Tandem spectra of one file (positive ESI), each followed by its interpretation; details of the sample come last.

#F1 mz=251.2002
peak 67.055 42 C5H7+, peak 81.070 54 C6H9+, peak 93.070 24 C7H9+, peak 95.086 69 C7H11+, peak 97.102 14 C7H13+, peak 107.086 18 C8H11+, peak 109.101 66 C8H13+, peak 121.101 23 C9H13+, peak 123.117 28 C9H15+, peak 125.096 52 C8H13O+, peak 135.117 20 C10H15+, peak 215.180 14 C16H23+ loss of 2 H2O, peak 233.190 25 C16H25O+ loss of H2O, peak 251.200 100 C16H27O2+ precursor
What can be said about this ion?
Ion formula C16H27O2+; adduct and structure open. Confidence 1.00. RT 9.9 min.

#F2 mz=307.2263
peak 81.070 39 C6H9+, peak 93.070 27 C7H9+, peak 95.086 42 C7H11+, peak 97.065 27 C6H9O+, peak 109.102 25 C8H13+, peak 125.096 26 C8H13O+, peak 133.101 25 C10H13+, peak 147.117 29 C11H15+, peak 163.112 27 C11H15O+, peak 220.981 26, peak 261.185 43 C17H25O2+ loss of C2H6O, peak 275.200 100 C18H27O2+ loss of CH4O, peak 289.179 84, peak 307.227 87 C19H31O3+ precursor
What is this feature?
Ion formula C19H31O3+; adduct and structure open. Confidence 1.00. RT 9.6 min.

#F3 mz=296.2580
peak 57.071 32 C4H9+, peak 71.086 48 C5H11+, peak 81.070 27 C6H9+, peak 95.086 12 C7H11+, peak 121.101 30 C9H13+, peak 123.117 17 C9H15+, peak 139.112 13 C9H15O+, peak 141.127 100 C9H17O+, peak 183.138 33 C11H19O2+, peak 236.201 25 C15H26NO+ loss of C3H8O, peak 251.237 12 C17H31O+ loss of CH3NO, peak 261.221 13, peak 279.232 66 C18H31O2+ loss of NH3, peak 296.258 39 C18H34NO2+ precursor
Identity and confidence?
Ion formula C18H34NO2+; adduct and structure open. Confidence 1.00. RT 9.9 min.

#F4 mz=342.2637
peak 60.081 59, peak 93.070 28 C7H9+, peak 95.086 58 C7H11+, peak 109.101 65 C8H13+, peak 121.101 50 C9H13+, peak 133.101 45 C10H13+, peak 220.957 58, peak 220.974 83, peak 220.986 73, peak 239.179 30 C18H23+, peak 257.189 30, peak 275.200 100 C18H27O2+ loss of CH9NO2, peak 289.217 90 C19H29O2+ loss of 2 H2O + NH3, peak 307.226 79
Best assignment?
Ion formula C19H36NO4+; adduct and structure open. Confidence 1.00. RT 9.7 min.

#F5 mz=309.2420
peak 67.055 31 C5H7+, peak 81.070 48 C6H9+, peak 93.070 44 C7H9+, peak 95.086 40 C7H11+, peak 97.102 39 C7H13+, peak 107.086 39 C8H11+, peak 109.102 40 C8H13+, peak 121.101 27 C9H13+, peak 125.096 41 C8H13O+, peak 135.117 31 C10H15+, peak 273.185 30, peak 277.216 100 C18H29O2+ loss of CH4O, peak 291.195 29, peak 309.242 80 C19H33O3+ precursor
Best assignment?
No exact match. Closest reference: FA 18:1;O methyl ester ([M+H-H2O]+ 295.2632), shifted by +13.9793 (+O -H2). 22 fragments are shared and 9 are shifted. Ion formula C19H33O3+. The link is tentative. RT 9.5 min.

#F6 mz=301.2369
peak 67.055 23 C5H7+, peak 71.086 40 C5H11+, peak 81.071 26 C6H9+, peak 95.086 30 C7H11+, peak 97.102 53 C7H13+, peak 99.081 76 C6H11O+, peak 109.101 40 C8H13+, peak 123.117 39 C9H15+, peak 125.096 86 C8H13O+, peak 133.101 25 C10H13+, peak 173.117 25 C9H17O3+, peak 187.133 98 C10H19O3+, peak 203.128 50 C10H19O4+ loss of C7H14, peak 251.201 100 C16H27O2+ loss of CH6O2
Best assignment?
C17H33O4+; most likely C17H32O4 as [M+H]+. No structure assigned. Confidence 0.95. RT 9.7 min.

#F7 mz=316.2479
peak 57.071 2, peak 81.070 4, peak 85.065 3, peak 95.086 3, peak 123.080 3, peak 129.055 3, peak 137.096 6 C9H13O+, peak 141.091 2, peak 215.936 20, peak 239.200 3, peak 249.185 30 C16H25O2+ loss of CH9NO2, peak 267.195 100 C16H27O3+ loss of CH7NO, peak 281.211 13 C17H29O3+ loss of H2O + NH3, peak 299.221 5
Annotation?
Ion formula C17H34NO4+; adduct and structure open. Confidence 1.00. RT 9.7 min.

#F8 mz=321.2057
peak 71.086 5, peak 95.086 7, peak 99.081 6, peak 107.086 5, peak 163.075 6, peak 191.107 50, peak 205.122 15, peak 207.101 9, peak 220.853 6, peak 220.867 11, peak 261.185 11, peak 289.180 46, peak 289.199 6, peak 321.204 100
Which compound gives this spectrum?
Unassigned. RT 9.5 min.

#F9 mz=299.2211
peak 71.086 18 C5H11+, peak 81.070 30 C6H9+, peak 95.086 21 C7H11+, peak 99.081 51 C6H11O+, peak 100.076 14, peak 107.086 7 C8H11+, peak 113.096 9 C7H13O+, peak 121.101 8 C9H13+, peak 151.112 26 C10H15O+, peak 203.179 8 C15H23+ loss of C2H8O4, peak 221.190 8 C15H25O+ loss of C2H6O3, peak 249.185 39 C16H25O2+ loss of CH6O2, peak 267.195 100 C16H27O3+ loss of CH4O, peak 281.211 15 C17H29O3+ loss of H2O
Annotation?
C17H31O4+; most likely C17H30O4 as [M+H]+. No structure assigned. Confidence 0.97. RT 9.8 min.

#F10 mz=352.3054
peak 57.071 23 C4H9+, peak 71.086 24 C5H11+, peak 85.102 23 C6H13+, peak 89.060 97, peak 126.022 11, peak 130.087 9, peak 133.086 45, peak 177.112 13, peak 179.143 11 C12H19O+, peak 191.107 8, peak 195.123 100 C8H19O5+, peak 212.084 9, peak 301.704 12, peak 335.278 52
Annotation?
C18H42NO5+; most likely C18H38O5 as [M+NH4]+. No structure assigned. Confidence 0.93. RT 10.1 min.
Structure candidates for C18H38O5 [M+NH4]+, most likely first: 2-[2-[2-(2-decoxyethoxy)ethoxy]ethoxy]ethanol, CCCCCCCCCCOCCOCCOCCOCCO: 37% | 2-[2-[2-[2-(8-methylnonoxy)ethoxy]ethoxy]ethoxy]ethanol, CC(C)CCCCCCCOCCOCCOCCOCCO: 5% | something else: 58%

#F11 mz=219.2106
peak 67.055 9 C5H7+, peak 81.070 14 C6H9+, peak 93.070 13 C7H9+, peak 95.086 14 C7H11+, peak 107.086 17 C8H11+, peak 109.101 8 C8H13+, peak 121.101 41 C9H13+ loss of C7H14, peak 123.117 8 C9H15+ loss of C7H12, peak 135.117 30 C10H15+ loss of C6H12, peak 137.132 7 C10H17+ loss of C6H10, peak 149.132 17 C11H17+ loss of C5H10, peak 163.148 10 C12H19+ loss of C4H8, peak 214.760 37, peak 219.211 100 C16H27+ precursor
Which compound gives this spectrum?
Ion formula C16H27+; adduct and structure open. Possibly formed in the source. Confidence 1.00. RT 10.0 min.

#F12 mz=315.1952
peak 57.071 2, peak 71.086 2, peak 131.086 2 C10H11+, peak 145.065 2 C10H9O+, peak 147.080 3 C10H11O+, peak 171.080 2 C12H11O+, peak 187.112 90 C13H15O+, peak 199.112 8 C14H15O+, peak 209.132 2 C16H17+, peak 213.127 4 C15H17O+, peak 227.143 6 C16H19O+ loss of C4H8O2, peak 269.190 9 C19H25O+ loss of CH2O2, peak 311.027 5, peak 315.195 100 C20H27O3+ precursor
Best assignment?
[M+H]+, C20H26O3, CC(C)c1ccc2c(c1)C(=O)CC1C(C)(C(=O)O)CCCC21C, 1,4a-dimethyl-9-oxo-7-propan-2-yl-3,4,10,10a-tetrahydro-2H-phenanthrene-1-carboxylic acid [level 2]. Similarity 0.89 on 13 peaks. RT 10.0 min.

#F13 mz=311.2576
peak 55.055 8 C4H7+, peak 57.034 7 C3H5O+, peak 67.055 10 C5H7+, peak 69.071 17 C5H9+, peak 81.070 18 C6H9+, peak 83.086 16 C6H11+, peak 93.070 7 C7H9+, peak 95.086 18 C7H11+, peak 97.102 13 C7H13+, peak 107.086 7 C8H11+, peak 109.102 10 C8H13+, peak 121.101 13 C9H13+, peak 135.117 10 C10H15+, peak 311.258 100 C19H35O3+ precursor
What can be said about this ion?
Ion formula C19H35O3+; adduct and structure open. Possibly formed in the source. Confidence 1.00. RT 9.8 min.

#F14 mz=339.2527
peak 71.086 8 C5H11+, peak 81.070 11 C6H9+, peak 95.086 11 C7H11+, peak 99.081 8 C6H11O+, peak 107.086 8 C8H11+, peak 109.065 10 C7H9O+, peak 109.102 9 C8H13+, peak 165.127 20 C11H17O+, peak 261.221 13 C18H29O+ loss of C2H6O3, peak 289.179 15, peak 289.216 63 C19H29O2+ loss of CH6O2, peak 307.226 15, peak 321.242 100 C20H33O3+ loss of H2O, peak 339.251 29 C20H35O4+ precursor
Best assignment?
C20H35O4+; most likely C20H34O4 as [M+H]+. No structure assigned. Confidence 0.94. RT 9.6 min.

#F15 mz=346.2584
peak 95.086 9 C7H11+, peak 109.101 9 C8H13+, peak 139.075 5 C8H11O2+, peak 153.091 5 C9H13O2+, peak 201.164 10 C15H21+, peak 219.174 18 C15H23O+, peak 220.961 4, peak 220.976 5, peak 221.190 4 C15H25O+, peak 251.200 100 C16H27O2+ loss of C2H9NO3, peak 265.180 10 C16H25O3+ loss of C2H11NO2, peak 279.195 8 C17H27O3+ loss of CH9NO2, peak 297.206 20 C17H29O4+ loss of CH7NO, peak 329.232 4 C18H33O5+ loss of NH3
Annotation?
Ion formula C18H36NO5+; adduct and structure open. Confidence 0.99. RT 9.8 min.

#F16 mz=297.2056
peak 71.050 9 C4H7O+, peak 81.070 17 C6H9+, peak 85.029 12 C4H5O2+, peak 95.086 17 C7H11+, peak 109.065 29 C7H9O+, peak 109.101 8 C8H13+, peak 113.060 14 C6H9O2+, peak 123.081 35 C8H11O+, peak 127.075 100 C7H11O2+, peak 133.101 11 C10H13+, peak 137.096 9 C9H13O+, peak 247.169 27 C16H23O2+ loss of CH6O2, peak 265.180 81 C16H25O3+ loss of CH4O, peak 279.195 18 C17H27O3+ loss of H2O
What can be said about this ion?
Ion formula probably C17H29O4+. Confidence 0.82. RT 9.4 min.

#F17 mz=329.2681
peak 67.055 24 C5H7+, peak 69.071 28 C5H9+, peak 81.070 44 C6H9+, peak 83.086 37 C6H11+, peak 95.086 39 C7H11+, peak 97.102 33 C7H13+, peak 109.101 23 C8H13+, peak 121.101 68 C9H13+, peak 123.117 27 C9H15+, peak 135.117 61 C10H15+, peak 149.133 31 C11H17+, peak 219.211 100 C16H27+, peak 237.221 94 C16H29O+ loss of C3H8O3, peak 311.258 62 C19H35O3+ loss of H2O
What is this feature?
Ion formula C19H37O4+; adduct and structure open. Confidence 1.00. RT 10.0 min.

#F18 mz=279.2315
peak 67.055 38 C5H7+, peak 69.071 32 C5H9+, peak 81.070 56 C6H9+, peak 83.086 26 C6H11+, peak 93.070 28 C7H9+, peak 95.086 73 C7H11+, peak 107.086 33 C8H11+, peak 109.102 42 C8H13+, peak 121.101 23 C9H13+, peak 135.117 20 C10H15+, peak 220.957 27, peak 247.169 66, peak 261.222 25 C18H29O+ loss of H2O, peak 279.231 100 C18H31O2+ precursor
Annotation?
Ion formula C18H31O2+; adduct and structure open. Confidence 1.00. RT 10.0 min.

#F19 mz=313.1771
peak 57.071 19 C4H9+, peak 67.055 11 C5H7+, peak 71.086 13 C5H11+, peak 81.070 24 C6H9+, peak 83.086 13 C6H11+, peak 91.055 13 C7H7+, peak 95.086 19 C7H11+, peak 109.102 24 C8H13+, peak 133.101 32 C10H13+, peak 220.942 13, peak 220.963 13, peak 220.976 19, peak 277.216 20, peak 313.177 100 C18H26NaO3+ precursor
Annotation?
Ion formula C18H26NaO3+; adduct and structure open. Another ion of the same compound would help confirm this. Confidence 0.95. RT 9.4 min.

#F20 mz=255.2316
peak 57.071 70 C4H9+, peak 69.071 68 C5H9+, peak 71.086 58 C5H11+, peak 81.070 49 C6H9+, peak 83.086 76 C6H11+, peak 95.086 47 C7H11+, peak 97.102 65 C7H13+, peak 121.101 46 C9H13+, peak 135.117 55 C10H15+, peak 141.000 39, peak 149.132 53, peak 158.027 52, peak 219.211 100 C16H27+ loss of 2 H2O, peak 237.221 61 C16H29O+ loss of H2O
Which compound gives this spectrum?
Ion formula C16H31O2+; adduct and structure open. Confidence 1.00. RT 10.0 min.

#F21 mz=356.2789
peak 57.071 18 C4H9+, peak 81.070 21 C6H9+, peak 95.086 24 C7H11+, peak 109.101 24 C8H13+, peak 117.055 18 C5H9O3+, peak 127.112 40 C8H15O+, peak 135.117 20 C10H15+, peak 153.127 17 C10H17O+, peak 154.123 17 C9H16NO+, peak 169.122 37 C10H17O2+, peak 186.149 15 C10H20NO2+, peak 279.232 100 C18H31O2+ loss of C2H7NO2, peak 311.258 20 C19H35O3+ loss of CH3NO, peak 324.253 24
Which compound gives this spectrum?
Ion formula C20H38NO4+; adduct and structure open. Confidence 0.99. RT 9.9 min.

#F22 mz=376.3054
peak 67.055 23 C5H7+, peak 81.070 18 C6H9+, peak 95.086 20 C7H11+, peak 97.102 17 C7H13+, peak 109.101 55 C8H13+, peak 125.096 24 C8H13O+, peak 155.107 47 C9H15O2+, peak 173.117 100 C9H17O3+, peak 187.133 78 C10H19O3+, peak 203.128 31 C10H19O4+, peak 241.179 16, peak 277.216 51 C18H29O2+ loss of C2H13NO3, peak 309.242 28 C19H33O3+ loss of CH9NO2, peak 323.258 16
What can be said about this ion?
C20H42NO5+; most likely C20H38O5 as [M+NH4]+. No structure assigned. Confidence 0.96. RT 9.5 min.

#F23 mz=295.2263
peak 57.071 19 C4H9+, peak 67.055 13 C5H7+, peak 81.070 21 C6H9+, peak 83.086 14 C6H11+, peak 95.086 20 C7H11+, peak 107.086 14 C8H11+, peak 109.101 14 C8H13+, peak 127.112 13 C8H15O+, peak 133.101 12 C10H13+, peak 151.112 12 C10H15O+, peak 179.107 13 C11H15O2+, peak 179.143 27 C12H19O+, peak 277.216 50 C18H29O2+ loss of H2O, peak 295.226 100 C18H31O3+ precursor
Which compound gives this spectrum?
Ion formula C18H31O3+; adduct and structure open. Confidence 0.99. RT 9.8 min.

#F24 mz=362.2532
peak 83.086 6 C6H11+, peak 97.102 26 C7H13+, peak 107.086 10 C8H11+, peak 125.096 50 C8H13O+, peak 135.080 10 C9H11O+, peak 143.107 5 C8H15O2+, peak 153.091 12 C9H13O2+, peak 157.122 8 C9H17O2+, peak 189.112 21 C9H17O4+, peak 203.128 100 C10H19O4+, peak 271.226 7 C16H31O3+ loss of C2H5NO3, peak 301.680 9, peak 327.254 14, peak 345.227 21 C18H33O6+ loss of NH3
Annotation?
Ion formula C18H36NO6+; adduct and structure open. Confidence 0.97. RT 9.5 min.

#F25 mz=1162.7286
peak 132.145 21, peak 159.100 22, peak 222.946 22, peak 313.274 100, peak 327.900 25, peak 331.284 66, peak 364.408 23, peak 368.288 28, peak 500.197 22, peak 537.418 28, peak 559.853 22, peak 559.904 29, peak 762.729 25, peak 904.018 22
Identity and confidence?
No annotation. RT 10.0 min.

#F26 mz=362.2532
peak 83.086 30 C6H11+, peak 97.102 18 C7H13+, peak 107.086 8 C8H11+, peak 111.081 29 C7H11O+, peak 125.096 38 C8H13O+, peak 135.080 7 C9H11O+, peak 139.075 13 C8H11O2+, peak 143.107 16 C8H15O2+, peak 153.091 8 C9H13O2+, peak 157.086 12 C8H13O3+, peak 189.112 100 C9H17O4+, peak 203.128 93 C10H19O4+, peak 331.212 24 C17H31O6+ loss of CH5N, peak 345.226 11
Best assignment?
C18H36NO6+; most likely C18H32O6 as [M+NH4]+. No structure assigned. Confidence 0.75. RT 10.0 min.

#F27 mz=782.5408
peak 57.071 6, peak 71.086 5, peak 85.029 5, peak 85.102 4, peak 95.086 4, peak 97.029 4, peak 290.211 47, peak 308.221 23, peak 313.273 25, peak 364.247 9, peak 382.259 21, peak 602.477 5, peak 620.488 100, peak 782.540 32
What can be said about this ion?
No confident match or formula. RT 9.5 min.

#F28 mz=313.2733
peak 57.034 7 C3H5O+, peak 57.071 20 C4H9+, peak 67.055 6 C5H7+, peak 69.071 7 C5H9+, peak 71.086 20 C5H11+, peak 81.070 9 C6H9+, peak 83.086 8 C6H11+, peak 85.102 14 C6H13+, peak 95.086 15 C7H11+, peak 97.102 5 C7H13+, peak 109.101 13 C8H13+, peak 123.117 3 C9H15+, peak 277.216 3, peak 313.273 100 C19H37O3+ precursor
What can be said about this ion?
Ion formula C19H37O3+; adduct and structure open. Confidence 1.00. RT 9.7 min.

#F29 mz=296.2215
peak 67.055 7 C5H7+, peak 81.070 12 C6H9+, peak 95.086 15 C7H11+, peak 99.081 4 C6H11O+, peak 109.101 5 C8H13+, peak 121.101 4, peak 123.117 5 C9H15+, peak 180.138 16 C11H18NO+, peak 236.201 100 C15H26NO+ loss of C2H4O2, peak 250.217 23 C16H28NO+ loss of CH2O2, peak 260.208 3, peak 278.220 4, peak 279.231 20, peak 296.220 45 C17H30NO3+ precursor
Annotation?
Ion formula C17H30NO3+; adduct and structure open. Confidence 0.99. RT 9.8 min.

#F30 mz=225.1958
peak 61.040 2, peak 83.086 3 C6H11+, peak 95.086 1, peak 99.044 1, peak 100.112 25 C6H14N+, peak 107.086 1, peak 109.101 1 C8H13+, peak 143.118 4 C7H15N2O+ loss of C6H10, peak 160.987 1, peak 183.117 1, peak 193.122 1, peak 201.974 1, peak 225.196 100 C13H25N2O+ precursor
Best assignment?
Dicyclohexylurea, O=C(NC1CCCCC1)NC1CCCCC1 or a close isomer (C13H24N2O, [M+H]+). Class: Organic carbonic acids and derivatives. Confidence 0.95. RT 9.7 min.
Structure candidates for C13H24N2O [M+H]+, most likely first: Dicyclohexylurea, O=C(NC1CCCCC1)NC1CCCCC1: 48% | something else: 52%

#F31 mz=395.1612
peak 55.055 8 C4H7+, peak 57.071 17 C4H9+, peak 73.066 11 C4H9O+, peak 89.060 100 C4H9O2+, peak 95.050 4, peak 101.096 12 C6H13O+, peak 109.102 3, peak 130.087 10, peak 142.123 5, peak 145.122 38 C8H17O2+, peak 251.047 28 C12H12O4P+, peak 262.031 4, peak 277.062 4 C14H14O4P+, peak 395.161 4 C20H28O6P+ precursor
What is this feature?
C20H28O6P+; most likely C20H27O6P as [M+H]+. No structure assigned. Confidence 0.93. RT 9.8 min.
Structure candidates for C20H27O6P [M+H]+, most likely first: CCCCOCCOCCOP(=O)(Oc1ccccc1)Oc1ccccc1 (in silico): 20% | something else: 80%

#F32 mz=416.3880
peak 136.112 83 C9H14N+, peak 416.388 100 C28H50NO+ precursor
Best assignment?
C28H50NO+; most likely C28H49NO as [M+H]+. No structure assigned. Class: Benzene and substituted derivatives. Confidence 0.79. RT 9.5 min.
Structure candidates for C28H49NO [M+H]+, most likely first: CCCCCCCCCCCCCCCCCCC(=O)Nc1ccc(CCC)cc1 (in silico): 14% | something else: 86%

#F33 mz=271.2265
peak 69.071 48 C5H9+, peak 81.070 36 C6H9+, peak 83.086 42 C6H11+, peak 95.086 42 C7H11+, peak 97.102 41 C7H13+, peak 109.102 24 C8H13+, peak 111.117 24 C8H15+, peak 121.101 24 C9H13+, peak 133.101 30 C10H13+, peak 135.117 20 C10H15+, peak 147.117 25 C11H15+, peak 216.100 25, peak 217.195 100 C16H25+ loss of 3 H2O, peak 235.206 74 C16H27O+ loss of 2 H2O
Which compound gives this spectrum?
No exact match. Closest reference: 16-hydroxypalmitic acid, O=C(O)CCCCCCCCCCCCCCCO ([M+H]+ 273.2424), shifted by -2.0157 (-H2). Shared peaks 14, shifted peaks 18. Likely C16H30O3, observed as [M+H]+. Most simply two fewer hydrogens (one more ring or double bond), position undetermined. The link is tentative. RT 9.5 min.

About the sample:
Organism listed for the study: Synechococcus and Environmental
Instrument: Q-Exactive HF
Preparation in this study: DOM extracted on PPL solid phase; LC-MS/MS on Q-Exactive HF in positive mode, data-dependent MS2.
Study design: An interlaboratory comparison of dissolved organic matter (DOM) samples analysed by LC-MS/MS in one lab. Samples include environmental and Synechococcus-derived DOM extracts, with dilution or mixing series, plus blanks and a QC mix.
Sample metadata: method: Q-Exactive HF, positive mode, MS2
Study: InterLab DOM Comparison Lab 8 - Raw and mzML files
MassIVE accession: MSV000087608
